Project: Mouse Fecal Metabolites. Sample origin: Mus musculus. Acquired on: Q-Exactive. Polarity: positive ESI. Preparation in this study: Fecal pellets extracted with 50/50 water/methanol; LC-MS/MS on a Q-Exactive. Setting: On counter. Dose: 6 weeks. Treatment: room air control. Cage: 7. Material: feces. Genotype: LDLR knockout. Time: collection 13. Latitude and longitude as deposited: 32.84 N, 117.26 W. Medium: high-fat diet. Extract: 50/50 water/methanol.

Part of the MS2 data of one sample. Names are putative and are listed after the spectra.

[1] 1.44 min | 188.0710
60.081	22
70.065	5
72.081	6
74.060	3
84.044	2
84.081	5
86.096	13
88.021	7
118.065	21	C8H8N+
120.081	2
129.091	5
130.065	33	C9H8N+
132.102	5
142.066	3
143.082	3
143.118	5
144.081	19	C10H10N+
146.060	100	C9H8NO+
147.064	11
162.055	22	C9H8NO2+
170.060	8	C11H8NO+
188.071	27	C11H10NO2+ precursor
[2] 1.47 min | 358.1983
70.065	87	C4H8N+
72.081	20	C4H10N+
84.044	19	C4H6NO+
84.081	15	C5H10N+
86.096	100	C5H12N+
102.056	6	C4H8NO2+
102.091	13	C5H12NO+
110.071	7	C5H8N3+
116.071	9	C5H10NO2+
118.086	7	C5H12NO2+
129.102	20	C6H13N2O+
132.102	55	C6H14NO2+
143.118	13	C7H15N2O+
171.113	9	C8H15N2O2+
181.097	46	C9H13N2O2+
182.102	5
189.124	8	C8H17N2O3+
199.181	17	C11H23N2O+
209.092	40	C10H13N2O3+
210.095	6
227.175	8	C12H23N2O2+
229.155	10	C11H21N2O3+
[3] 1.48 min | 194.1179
58.066	15	C3H8N+
70.065	12	C4H8N+
72.082	4	C4H10N+
84.045	3	C4H6NO+
84.081	12	C5H10N+
86.096	6	C5H12N+
93.071	3	C7H9+
107.050	4	C7H7O+
109.960	3
110.073	3
120.081	17	C8H10N+
129.103	3
130.088	3
135.044	53	C8H7O2+
136.049	4
141.971	2
142.980	3
149.062	3
170.976	4
172.955	4
176.073	2
194.118	100	C11H16NO2+ precursor

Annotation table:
1 (188.0710): Ion formula C11H10NO2+; adduct and structure open.
2 (358.1983): Likely formula C16H27N3O6 ([M+H]+, ion C16H28N3O6+). (p = 0.97).
Possible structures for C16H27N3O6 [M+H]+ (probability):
12% Pro-Glu-Ile, CCC(C)C(NC(=O)C(CCC(=O)O)NC(=O)C1CCCN1)C(=O)O
3% Glu-Ile-Pro, CCC(C)C(NC(=O)C(N)CCC(=O)O)C(=O)N1CCCC1C(=O)O
85% none of these
3 (194.1179): Ion formula C11H16NO2+; adduct and structure open.
